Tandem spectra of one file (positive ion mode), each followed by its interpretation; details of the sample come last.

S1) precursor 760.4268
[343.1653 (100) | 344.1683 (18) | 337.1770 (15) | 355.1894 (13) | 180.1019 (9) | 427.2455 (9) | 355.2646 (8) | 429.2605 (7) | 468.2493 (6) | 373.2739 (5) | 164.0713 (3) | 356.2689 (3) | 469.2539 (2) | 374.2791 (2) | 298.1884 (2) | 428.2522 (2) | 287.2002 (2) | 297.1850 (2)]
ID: No confident match or formula. Elutes at 3.9 min.

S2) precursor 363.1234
[363.1237 (100) precursor | 283.1300 (20) C16H20NaO3+ (loss of CH4O2S) | 261.1483 (8) C16H21O3+ (loss of CH3NaO2S) | 243.1378 (5) | 283.1681 (5) C17H24NaO2+ (loss of SO3) | 284.1335 (3) | 99.0441 (3) C5H7O2+ | 329.1736 (2) | 215.1430 (2) C15H19O+ (loss of C2H5NaO4S) | 262.1520 (2) | 237.1644 (1) | 244.1413 (1) | 102.9824 (1) CH4NaO2S+ | 133.1012 (1) | 57.0704 (1) | 199.1109 (1) | 225.1278 (1) | 201.1268 (1)]
ID: C17H24NaO5S+; most likely C17H24O5S as [M+Na]+. No structure assigned. Another ion of the same compound would help confirm this. Estimated probability 0.90. Elutes at 3.8 min.

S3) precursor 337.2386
[273.2206 (100) C19H29O+ (loss of CH2O2 + H2O) | 255.2107 (99) C19H27+ (loss of CH6O4) | 133.1012 (59) C10H13+ | 67.0546 (58) C5H7+ | 95.0855 (54) C7H11+ | 107.0855 (52) C8H11+ | 301.2144 (48) C20H29O2+ (loss of 2 H2O) | 159.1169 (47) C12H15+ (loss of C8H18O4) | 125.0960 (46) C8H13O+ | 272.2085 (46) | 109.1013 (45) C8H13+ | 147.1168 (42) C11H15+ (loss of C9H18O4) | 199.1479 (34) | 121.1011 (34) | 290.2189 (31) | 81.0700 (31) C6H9+ | 93.0698 (29) C7H9+ | 185.1324 (29) C14H17+ (loss of C6H16O4)]
ID: Ion formula C20H33O4+; adduct and structure open. Estimated probability 1.00. Elutes at 3.7 min.

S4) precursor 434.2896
[434.2903 (100) precursor | 130.0862 (41) C6H12NO2+ | 95.0856 (32) C7H11+ | 229.1951 (24) C17H25+ | 112.0757 (23) C6H10NO+ | 121.1012 (19) | 109.1012 (17) C8H13+ | 84.0809 (16) C5H10N+ | 160.0969 (14) C7H14NO3+ | 81.0701 (12) C6H9+ | 275.2003 (11) C18H27O2+ (loss of C7H13NO3) | 107.0855 (11) C8H11+ | 173.1323 (8) C13H17+ | 101.0598 (8) C5H9O2+ | 147.1167 (8) C11H15+ | 159.1168 (7) C12H15+ | 133.1011 (7) C10H13+ | 119.0854 (6) C9H11+]
ID: Ion formula C25H40NO5+; adduct and structure open. Estimated probability 0.99. Elutes at 3.7 min.

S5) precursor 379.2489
[297.2205 (100) C21H29O+ (loss of CH6O4) | 325.2159 (85) C22H29O2+ (loss of 3 H2O) | 361.2369 (70) C22H33O4+ (loss of H2O) | 343.2269 (45) C22H31O3+ (loss of 2 H2O) | 269.1897 (40) C19H25O+ (loss of C3H10O4) | 315.2313 (37) C21H31O2+ (loss of CH2O2 + H2O) | 251.1791 (35) C19H23+ (loss of C3H12O5) | 159.1170 (27) C12H15+ | 147.1167 (27) C11H15+ | 157.1012 (25) C12H13+ | 279.2101 (25) C21H27+ (loss of CH8O5) | 135.1168 (25) C10H15+ | 379.2451 (24) precursor | 121.1012 (24) | 298.2238 (23) | 326.2195 (23) | 81.0700 (22) C6H9+ | 133.1011 (22) C10H13+]
ID: Ion formula C22H35O5+; adduct and structure open. Estimated probability 1.00. Elutes at 3.7 min.

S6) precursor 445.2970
[95.0856 (100) C7H11+ | 81.0701 (85) C6H9+ | 107.0855 (78) C8H11+ | 427.2799 (78) | 109.1012 (72) C8H13+ | 145.1011 (72) C11H13+ | 159.1167 (71) C12H15+ | 119.0855 (67) C9H11+ | 133.1011 (65) C10H13+ | 147.1169 (64) C11H15+ | 409.2662 (60) | 121.1012 (57) | 135.1165 (49) C10H15+ | 93.0699 (47) C7H9+ | 105.0701 (44) C8H9+ | 173.1315 (41) C13H17+ | 123.1171 (41) C9H15+ | 171.1166 (40) C13H15+]
ID: Ion formula C27H41O5+; adduct and structure open. Estimated probability 0.99. Elutes at 3.9 min.

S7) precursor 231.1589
[149.1325 (100) C11H17+ (loss of CH6O4) | 231.1589 (67) precursor | 167.1431 (49) C11H19O+ (loss of CH2O2 + H2O) | 83.0856 (34) C6H11+ (loss of C6H12O4) | 69.0702 (25) C5H9+ (loss of C7H14O4) | 81.0700 (24) C6H9+ (loss of C6H14O4) | 93.0699 (24) C7H9+ (loss of C5H14O4) | 107.0855 (19) C8H11+ (loss of C4H12O4) | 97.0648 (18) C6H9O+ (loss of C6H14O3) | 159.1168 (18) C12H15+ (loss of H8O4) | 111.0804 (16) C7H11O+ (loss of C5H12O3) | 95.0855 (15) C7H11+ (loss of C5H12O4) | 121.1012 (14) | 67.0546 (13) C5H7+ (loss of C7H16O4) | 150.1358 (13) | 109.1012 (11) C8H13+ (loss of C4H10O4) | 177.1273 (10) C12H17O+ (loss of 3 H2O) | 55.0547 (9) C4H7+ (loss of C8H16O4)]
ID: C12H23O4+; most likely C12H22O4 as [M+H]+. No structure assigned. Estimated probability 0.98. Elutes at 3.9 min.
Chance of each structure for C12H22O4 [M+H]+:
- Dodecanedioic acid, O=C(O)CCCCCCCCCCC(=O)O (40%)
- not listed (60%)

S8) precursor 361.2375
[361.2374 (100) precursor | 269.1897 (44) C19H25O+ (loss of C3H8O3) | 297.2205 (39) C21H29O+ (loss of CH2O2 + H2O) | 325.2159 (24) C22H29O2+ (loss of 2 H2O) | 343.2268 (20) C22H31O3+ (loss of H2O) | 121.1011 (16) | 147.1168 (14) C11H15+ | 251.1794 (13) C19H23+ (loss of C3H10O4) | 107.0855 (12) C8H11+ | 145.1011 (12) C11H13+ | 159.1169 (11) C12H15+ | 133.1011 (11) C10H13+ | 157.1013 (11) C12H13+ | 175.1118 (10) C12H15O+ (loss of C10H18O3) | 315.2316 (10) C21H31O2+ (loss of CH2O2) | 270.1931 (10) | 95.0855 (10) C7H11+ | 279.2102 (10) C21H27+ (loss of CH6O4)]
ID: Ion formula C22H33O4+; adduct and structure open. Class: Steroids and steroid derivatives. Estimated probability 1.00. Elutes at 3.7 min.

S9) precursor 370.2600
[317.2102 (100) C20H29O3+ (loss of 2 H2O + NH3) | 300.1951 (93) C19H26NO2+ (loss of CH10O3) | 271.2051 (80) C19H27O+ (loss of CH9NO4) | 353.2477 (51) | 253.1948 (51) C19H25+ (loss of CH11NO5) | 211.1481 (45) | 123.1167 (38) C9H15+ | 201.1636 (36) C15H21+ (loss of C5H15NO5) | 342.2062 (31) | 299.2002 (30) C20H27O2+ (loss of H9NO3) | 289.2157 (29) C19H29O2+ (loss of CH7NO3) | 159.1168 (28) C12H15+ | 81.0700 (27) C6H9+ | 318.2142 (27) | 335.2322 (25) | 247.1690 (23) | 133.1011 (23) C10H13+ | 95.0855 (23) C7H11+]
ID: Ion formula C20H36NO5+; adduct and structure open. Estimated probability 0.93. Elutes at 3.9 min.

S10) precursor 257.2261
[257.2262 (100) precursor | 147.1168 (72) C11H15+ (loss of C8H14) | 121.1012 (62) | 135.1167 (56) C10H15+ (loss of C9H14) | 161.1326 (52) C12H17+ (loss of C7H12) | 175.1481 (45) C13H19+ (loss of C6H10) | 81.0700 (40) C6H9+ (loss of C13H20) | 83.0857 (30) C6H11+ (loss of C13H18) | 109.1012 (27) C8H13+ (loss of C11H16) | 133.1011 (24) C10H13+ (loss of C9H16) | 95.0855 (21) C7H11+ (loss of C12H18) | 137.1324 (18) C10H17+ (loss of C9H12) | 204.1088 (16) | 56.9653 (15) | 93.0699 (14) C7H9+ (loss of C12H20) | 149.1325 (13) C11H17+ (loss of C8H12) | 107.0855 (12) C8H11+ (loss of C11H18) | 67.0545 (11) C5H7+ (loss of C14H22)]
ID: Ion formula C19H29+; adduct and structure open. Estimated probability 1.00. Elutes at 3.7 min.
Chance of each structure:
- Androstane-3,17-diol, CC12CCC3C(CCC4CC(O)CCC43C)C1CCC2O as [M+H-2H2O]+ (15%)
- CC12CCCC1C1CC=C3CC(O)CCC3(C)C1CC2 as [M+H-H2O]+ (9%)
- CC12CCCC=C1CCC1C2CCC2(C)C(O)CCC12 as [M+H-H2O]+ (9%)
- not listed (67%)

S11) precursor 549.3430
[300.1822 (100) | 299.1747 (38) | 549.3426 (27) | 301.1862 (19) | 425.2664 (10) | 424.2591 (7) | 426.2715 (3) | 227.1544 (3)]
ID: No confident match or formula. Elutes at 3.7 min.

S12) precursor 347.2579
[255.2105 (100) C19H27+ (loss of C3H8O3) | 329.2470 (95) C22H33O2+ (loss of H2O) | 311.2362 (82) C22H31O+ (loss of 2 H2O) | 161.1325 (46) C12H17+ (loss of C10H18O3) | 253.1949 (45) C19H25+ (loss of C3H10O3) | 147.1168 (37) C11H15+ | 121.1012 (36) | 149.1326 (35) C11H17+ (loss of C11H18O3) | 301.1792 (31) | 109.1012 (31) C8H13+ | 273.2209 (29) C19H29O+ (loss of C3H6O2) | 81.0700 (29) C6H9+ | 330.2500 (28) | 271.2052 (27) C19H27O+ (loss of C3H8O2) | 175.1481 (27) C13H19+ (loss of C9H16O3) | 107.0855 (26) C8H11+ | 217.1588 (24) C15H21O+ (loss of C7H14O2) | 135.1167 (22) C10H15+]
ID: Ion formula C22H35O3+; adduct and structure open. Estimated probability 1.00. Elutes at 3.9 min.
Chance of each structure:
- CC1C(=O)OC2CC3C4CCC5CC(O)CCC5(C)C4CCC3(C)C21 as [M+H]+ (13%)
- Dinordeoxycholic acid, CC(C(=O)O)C1CCC2C3CCC4CC(O)CCC4(C)C3CC(O)C12C as [M+H-H2O]+ (6%)
- Bis-nor-chenodeoxycholic-acid, CC(C(=O)O)C1CCC2C3C(O)CC4CC(O)CCC4(C)C3CCC12C as [M+H-H2O]+ (4%)
- not listed (77%)

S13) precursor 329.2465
[255.2106 (100) C19H27+ (loss of C3H6O2) | 329.2471 (84) precursor | 81.0701 (57) C6H9+ | 311.2363 (57) C22H31O+ (loss of H2O) | 253.1950 (51) C19H25+ (loss of C3H8O2) | 161.1325 (46) C12H17+ (loss of C10H16O2) | 147.1168 (41) C11H15+ (loss of C11H18O2) | 175.1481 (34) C13H19+ (loss of C9H14O2) | 121.1011 (28) | 107.0856 (28) C8H11+ | 159.1168 (26) C12H15+ (loss of C10H18O2) | 135.1168 (25) C10H15+ (loss of C12H18O2) | 133.1011 (24) C10H13+ (loss of C12H20O2) | 109.1011 (24) C8H13+ | 271.2053 (23) C19H27O+ (loss of C3H6O) | 256.2137 (23) | 145.1012 (23) C11H13+ (loss of C11H20O2) | 95.0855 (22) C7H11+]
ID: Ion formula C22H33O2+; adduct and structure open. Estimated probability 1.00. Elutes at 3.9 min.

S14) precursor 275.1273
[275.1273 (100) precursor | 133.0647 (12) C9H9O+ (loss of C7H10O3) | 179.0702 (10) C10H11O3+ (loss of C6H8O) | 95.0855 (9) C7H11+ (loss of C9H8O4) | 151.0753 (9) C9H11O2+ (loss of C7H8O2) | 121.1011 (7) | 162.0676 (6) C10H10O2+• | 161.0597 (4) C10H9O2+ (loss of C6H10O2) | 257.1170 (4) C16H17O3+ (loss of H2O) | 229.1951 (4) | 107.0855 (3) C8H11+ (loss of C8H8O4) | 105.0698 (2) C8H9+ (loss of C8H10O4) | 81.0700 (2) C6H9+ (loss of C10H10O4) | 109.1012 (2) C8H13+ (loss of C8H6O4) | 69.0702 (2) C5H9+ | 159.1169 (1) C12H15+ (loss of C4H4O4) | 95.0491 (1) C6H7O+ (loss of C10H12O3) | 97.0648 (1) C6H9O+ (loss of C10H10O3)]
ID: Ion formula C16H19O4+; adduct and structure open. Estimated probability 1.00. Elutes at 3.8 min.

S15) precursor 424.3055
[353.2473 (100) C24H33O2+ (loss of H9NO3) | 371.2582 (100) C24H35O3+ (loss of 2 H2O + NH3) | 81.0700 (66) C6H9+ | 335.2366 (57) C24H31O+ (loss of H11NO4) | 389.2689 (46) C24H37O4+ (loss of H2O + NH3) | 95.0855 (37) C7H11+ | 121.1012 (31) | 372.2620 (30) | 147.1170 (29) C11H15+ | 299.1381 (29) | 145.1012 (29) C11H13+ | 107.0856 (29) C8H11+ | 354.2517 (26) | 109.1013 (26) C8H13+ | 159.1168 (26) C12H15+ | 93.0699 (25) C7H9+ | 135.1168 (22) C10H15+ | 157.1015 (22) C12H13+]
ID: C24H42NO5+; most likely C24H38O5 as [M+NH4]+. No structure assigned. Estimated probability 1.00. Elutes at 4.0 min.
Chance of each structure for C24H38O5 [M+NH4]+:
- 3-Dehydrocholic acid, CC(CCC(=O)O)C1CCC2C3C(O)CC4CC(=O)CCC4(C)C3CC(O)C12C (13%)
- CC(CCC(=O)O)C1CCC2C3C(O)C(=O)C4CC(O)CCC4(C)C3CCC12C (11%)
- 2beta,3beta-Dihydroxy-6-oxo-5alpha-cholan-24-oic Acid, CC(CCC(=O)O)C1CCC2C3CC(=O)C4CC(O)C(O)CC4(C)C3CCC12C (6%)
- CC(CCC(=O)O)C1CCC2C3CC(=O)OC4CC(O)CCC4(C)C3CCC12C (4%)
- not listed (66%)

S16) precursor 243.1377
[199.1116 (100) C14H15O+ (loss of C2H4O) | 243.1378 (68) precursor | 200.1151 (16) | 186.1040 (14) C13H14O+• | 215.1432 (10) C15H19O+ (loss of CO) | 225.1277 (9) C16H17O+ (loss of H2O) | 201.1270 (8) C14H17O+ (loss of C2H2O) | 173.1326 (7) C13H17+ (loss of C3H2O2) | 201.0912 (6) C13H13O2+ (loss of C3H6) | 93.0698 (5) C7H9+ (loss of C9H10O2) | 224.1245 (4) | 173.0962 (4) C12H13O+ (loss of C4H6O) | 81.0701 (4) C6H9+ (loss of C10H10O2) | 197.1319 (4) C15H17+ (loss of CH2O2) | 135.0803 (4) | 163.0752 (4) | 119.0854 (3) | 123.0807 (3)]
ID: Ion formula C16H19O2+; adduct and structure open. Estimated probability 1.00. Elutes at 3.8 min.

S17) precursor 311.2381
[311.2363 (100) precursor | 253.1949 (39) C19H25+ (loss of C3H6O) | 81.0701 (35) C6H9+ | 293.2279 (34) C22H29+ (loss of H2O) | 255.2107 (21) C19H27+ (loss of C3H4O) | 95.0856 (20) C7H11+ | 283.2413 (19) C21H31+ (loss of CO) | 107.0854 (18) C8H11+ | 121.1012 (17) | 133.1012 (17) C10H13+ (loss of C12H18O) | 159.1166 (16) C12H15+ (loss of C10H16O) | 275.2003 (16) | 105.0701 (15) C8H9+ | 93.0699 (15) C7H9+ | 145.1011 (15) C11H13+ (loss of C11H18O) | 147.1167 (14) C11H15+ (loss of C11H16O) | 109.1013 (14) C8H13+ | 131.0856 (13) C10H11+ (loss of C12H20O)]
ID: Best ion formula, uncertain: C22H31O+. Estimated probability 0.50. Elutes at 4.0 min.
Chance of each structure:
- CC(C=O)C1CCC2C3=CC=C4CC(O)CCC4(C)C3CCC21C as [M+H-H2O]+ (29%)
- CC(C=O)C1CCC2C3C(O)C=C4CC(O)CCC4(C)C3CCC12C as [M+H-2H2O]+ (6%)
- CC(C(=O)O)C1CCC2C3CCC4=CCC=CC4(C)C3CCC12C as [M+H-H2O]+ (6%)
- not listed (59%)

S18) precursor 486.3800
[415.3207 (100) C27H43O3+ (loss of H9NO3) | 397.3102 (95) C27H41O2+ (loss of H11NO4) | 379.2996 (71) | 109.1012 (40) C8H13+ | 416.3240 (34) | 398.3134 (32) | 380.3027 (24) | 95.0855 (22) C7H11+ | 81.0700 (22) C6H9+ | 121.1011 (21) | 107.0855 (21) C8H11+ | 145.1011 (20) C11H13+ | 147.1167 (18) C11H15+ | 159.1165 (18) C12H15+ | 253.1953 (17) C19H25+ | 119.0855 (15) C9H11+ | 433.3319 (15) C27H45O4+ (loss of 2 H2O + NH3) | 171.1169 (15) C13H15+]
ID: C27H52NO6+; most likely C27H48O6 as [M+NH4]+. No structure assigned. Estimated probability 0.97. Elutes at 3.9 min.

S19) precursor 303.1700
[303.1691 (100) precursor | 243.1490 (87) C15H19N2O+ (loss of C2H4O2) | 244.1525 (16) | 166.0862 (14) C9H12NO2+ (loss of C8H11NO) | 256.2140 (7) | 148.0755 (6) C9H10NO+ (loss of C8H13NO2) | 124.0756 (5) C7H10NO+ (loss of C10H13NO2) | 180.1017 (5) C10H14NO2+ (loss of C7H9NO) | 285.1578 (4) C17H21N2O2+ (loss of H2O) | 230.1415 (4) | 95.0855 (4) C7H11+ | 109.1012 (4) C8H13+ (loss of C9H10N2O3) | 133.1010 (4) C10H13+ (loss of C7H10N2O3) | 287.1382 (3) | 81.0701 (3) | 93.0699 (3) | 121.1012 (3) | 147.1168 (3)]
ID: Ion formula C17H23N2O3+; adduct and structure open. Estimated probability 0.99. Elutes at 3.9 min.

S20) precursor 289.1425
[161.0597 (100) C10H9O2+ (loss of C7H12O2) | 289.1431 (37) precursor | 243.1377 (13) C16H19O2+ (loss of CH2O2) | 243.2106 (12) | 162.0631 (11) | 173.0598 (11) C11H9O2+ (loss of C6H12O2) | 95.0855 (10) C7H11+ (loss of C10H10O4) | 187.0752 (9) C12H11O2+ (loss of C5H10O2) | 109.1012 (9) C8H13+ (loss of C9H8O4) | 147.1169 (7) C11H15+ (loss of C6H6O4) | 242.1981 (7) | 107.0856 (6) C8H11+ (loss of C9H10O4) | 121.1011 (6) | 271.2048 (6) | 81.0700 (5) C6H9+ | 133.1013 (5) C10H13+ (loss of C7H8O4) | 149.1329 (5) C11H17+ (loss of C6H4O4) | 159.1170 (4) C12H15+ (loss of C5H6O4)]
ID: C17H21O4+; most likely C17H20O4 as [M+H]+. No structure assigned. Class: Prenol lipids. Estimated probability 0.96. Elutes at 3.8 min.
Chance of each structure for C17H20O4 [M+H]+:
- CC1(C(=O)O)CCCC2(C)c3ccc(O)cc3C(=O)CC12 (44%)
- not listed (56%)

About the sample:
Organism: Rattus norvegicus
MS platform: Q Exactive
Material: feces
Project: ONR RatStudy
